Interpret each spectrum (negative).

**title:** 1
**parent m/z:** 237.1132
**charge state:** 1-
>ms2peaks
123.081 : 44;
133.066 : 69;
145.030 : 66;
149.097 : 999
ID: Composition C13H17O4-; not identified further. (p = 1.00). Energy setting: 27.5.
Assigned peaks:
- 149.097: C10H13O- loss of C3H4O3
- 133.066: C9H9O-
- 123.081: C8H11O-

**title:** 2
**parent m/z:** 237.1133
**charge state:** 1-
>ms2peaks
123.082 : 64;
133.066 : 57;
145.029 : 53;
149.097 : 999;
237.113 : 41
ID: Composition C13H17O4-; not identified further. (p = 1.00). Energy setting: 27.5.
Assigned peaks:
- 237.113: precursor
- 149.097: C10H13O- loss of C3H4O3
- 133.066: C9H9O-
- 123.082: C8H11O-

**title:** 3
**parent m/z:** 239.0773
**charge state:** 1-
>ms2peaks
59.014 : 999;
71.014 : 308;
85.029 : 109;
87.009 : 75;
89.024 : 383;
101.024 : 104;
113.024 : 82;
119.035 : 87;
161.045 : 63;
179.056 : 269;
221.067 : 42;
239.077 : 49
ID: Composition C8H15O8-; not identified further. (p = 0.99). Energy setting: 27.5.
Assigned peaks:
- 239.077: precursor
- 221.067: C8H13O7- loss of H2O
- 179.056: C6H11O6- loss of C2H4O2
- 161.045: C6H9O5- loss of C2H6O3
- 119.035: C4H7O4-
- 113.024: C5H5O3-
- 101.024: C4H5O3-
- 89.024: C3H5O3-
- 87.009: C3H3O3-
- 85.029: C4H5O2-
- 71.014: C3H3O2-
- 59.014: C2H3O2-

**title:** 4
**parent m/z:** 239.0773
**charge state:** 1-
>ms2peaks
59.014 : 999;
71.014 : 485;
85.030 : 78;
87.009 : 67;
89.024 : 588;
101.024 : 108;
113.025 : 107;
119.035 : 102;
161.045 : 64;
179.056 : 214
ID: Composition C8H15O8-; not identified further. (p = 0.99). Energy setting: 27.5.
Assigned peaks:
- 179.056: C6H11O6- loss of C2H4O2
- 161.045: C6H9O5- loss of C2H6O3
- 119.035: C4H7O4-
- 113.025: C5H5O3-
- 101.024: C4H5O3-
- 89.024: C3H5O3-
- 87.009: C3H3O3-
- 85.030: C4H5O2-
- 71.014: C3H3O2-
- 59.014: C2H3O2-

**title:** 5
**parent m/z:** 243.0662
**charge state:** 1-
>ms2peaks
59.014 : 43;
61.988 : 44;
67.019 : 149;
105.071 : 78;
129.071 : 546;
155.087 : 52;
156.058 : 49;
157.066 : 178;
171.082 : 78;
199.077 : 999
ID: Ion C14H11O4-, likely [M-H]- of C14H12O4; structure open. (p = 0.99). Energy setting: 27.5.
Assigned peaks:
- 199.077: C13H11O2- loss of CO2
- 171.082: C12H11O- loss of C2O3
- 157.066: C11H9O- loss of C3H2O3
- 155.087: C12H11- loss of C2O4
- 129.071: C10H9-
- 67.019: C4H3O-
- 59.014: C2H3O2-
Structure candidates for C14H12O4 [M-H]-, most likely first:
- 5-[2-(2-methylphenyl)acetyl]furan-2-carboxylic acid, Cc1ccccc1CC(=O)c1ccc(C(=O)O)o1 0.15
- 5-[2-(3-methylphenyl)acetyl]furan-2-carboxylic acid, Cc1cccc(CC(=O)c2ccc(C(=O)O)o2)c1 0.06
- 5-[2-(4-methylphenyl)acetyl]furan-2-carboxylic acid, Cc1ccc(CC(=O)c2ccc(C(=O)O)o2)cc1 0.05
- something else 0.74

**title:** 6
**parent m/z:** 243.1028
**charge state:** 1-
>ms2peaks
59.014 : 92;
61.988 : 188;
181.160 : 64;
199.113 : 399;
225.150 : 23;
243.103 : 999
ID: Composition C15H15O3-; not identified further. (p = 1.00). Energy setting: 27.5.
Assigned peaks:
- 243.103: precursor
- 199.113: C14H15O- loss of CO2
- 59.014: C2H3O2-

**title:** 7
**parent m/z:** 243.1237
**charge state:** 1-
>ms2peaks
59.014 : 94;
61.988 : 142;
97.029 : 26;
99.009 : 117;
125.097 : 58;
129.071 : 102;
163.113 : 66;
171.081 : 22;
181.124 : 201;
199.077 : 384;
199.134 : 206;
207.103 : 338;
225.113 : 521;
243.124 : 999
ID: Composition C12H19O5-; not identified further. (p = 1.00). Energy setting: 27.5.
Assigned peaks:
- 243.124: precursor
- 225.113: C12H17O4- loss of H2O
- 207.103: C12H15O3- loss of 2 H2O
- 199.134: C11H19O3- loss of CO2
- 181.124: C11H17O2- loss of CH2O3
- 171.081: C12H11O- loss of H8O4
- 163.113: C11H15O- loss of CH4O4
- 129.071: C10H9-
- 125.097: C8H13O-
- 99.009: C4H3O3-
- 97.029: C5H5O2-
- 59.014: C2H3O2-

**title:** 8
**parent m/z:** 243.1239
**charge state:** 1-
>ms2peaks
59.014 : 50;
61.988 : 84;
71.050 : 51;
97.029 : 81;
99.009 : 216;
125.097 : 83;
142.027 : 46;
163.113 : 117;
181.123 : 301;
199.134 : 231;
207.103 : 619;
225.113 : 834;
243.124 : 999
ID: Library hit: 4-Oxododecanedioic acid; C12H20O5; [M-H]-; O=C(O)CCCCCCCC(=O)CCC(=O)O. A positional isomer or stereoisomer could give the same spectrum. Energy setting: 27.5.
Assigned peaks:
- 243.124: precursor
- 225.113: C12H17O4- loss of H2O
- 207.103: C12H15O3- loss of 2 H2O
- 199.134: C11H19O3- loss of CO2
- 181.123: C11H17O2- loss of CH2O3
- 163.113: C11H15O- loss of CH4O4
- 125.097: C8H13O-
- 99.009: C4H3O3-
- 97.029: C5H5O2-
- 71.050: C4H7O-
- 59.014: C2H3O2- acetate or sugar cross-ring ion

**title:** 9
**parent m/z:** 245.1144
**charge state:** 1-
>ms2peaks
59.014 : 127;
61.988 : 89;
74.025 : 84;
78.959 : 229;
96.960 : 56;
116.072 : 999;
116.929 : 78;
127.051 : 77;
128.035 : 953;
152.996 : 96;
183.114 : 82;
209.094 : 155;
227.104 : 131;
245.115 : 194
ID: Composition C10H17N2O5-; not identified further. (p = 1.00). Energy setting: 27.5.
Assigned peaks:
- 245.115: precursor
- 227.104: C10H15N2O4- loss of H2O
- 183.114: C9H15N2O2- loss of CH2O3
- 128.035: C5H6NO3-
- 127.051: C5H7N2O2-
- 116.072: C5H10NO2-
- 74.025: C2H4NO2-
- 59.014: C2H3O2-

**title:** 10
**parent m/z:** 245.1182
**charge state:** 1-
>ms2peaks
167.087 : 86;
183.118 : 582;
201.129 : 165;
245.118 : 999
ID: Composition C15H17O3-; not identified further. (p = 1.00). Energy setting: 27.5.
Assigned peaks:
- 245.118: precursor
- 201.129: C14H17O- loss of CO2
- 183.118: C14H15- loss of CH2O3
- 167.087: C13H11- loss of C2H6O3

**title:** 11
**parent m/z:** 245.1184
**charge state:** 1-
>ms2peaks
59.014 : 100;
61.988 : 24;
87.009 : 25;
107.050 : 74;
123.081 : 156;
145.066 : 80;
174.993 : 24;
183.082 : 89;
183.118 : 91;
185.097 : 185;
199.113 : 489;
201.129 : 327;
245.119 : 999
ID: Composition C15H17O3-; not identified further. (p = 1.00). Energy setting: 27.5.
Assigned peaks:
- 245.119: precursor
- 201.129: C14H17O- loss of CO2
- 199.113: C14H15O- loss of CH2O2
- 185.097: C13H13O- loss of C2H4O2
- 183.118: C14H15- loss of CH2O3
- 145.066: C10H9O-
- 123.081: C8H11O-
- 107.050: C7H7O-
- 87.009: C3H3O3-
- 59.014: C2H3O2-

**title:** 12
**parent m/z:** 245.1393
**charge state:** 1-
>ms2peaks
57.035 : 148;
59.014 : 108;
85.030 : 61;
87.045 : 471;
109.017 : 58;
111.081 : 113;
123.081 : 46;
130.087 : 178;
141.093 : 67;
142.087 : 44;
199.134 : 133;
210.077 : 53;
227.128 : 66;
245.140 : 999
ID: Composition C12H21O5-; not identified further. (p = 0.99). Energy setting: 27.5.
Assigned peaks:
- 245.140: precursor
- 227.128: C12H19O4- loss of H2O
- 199.134: C11H19O3- loss of CH2O2
- 141.093: C8H13O2-
- 123.081: C8H11O-
- 111.081: C7H11O-
- 87.045: C4H7O2-
- 85.030: C4H5O2-
- 59.014: C2H3O2-
- 57.035: C3H5O-

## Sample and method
Source given for the study: Zea mays
Mass spectrometer: Q Exactive
Project: Reference metabolome of Zea mays, several tissues, redundant spectra removed
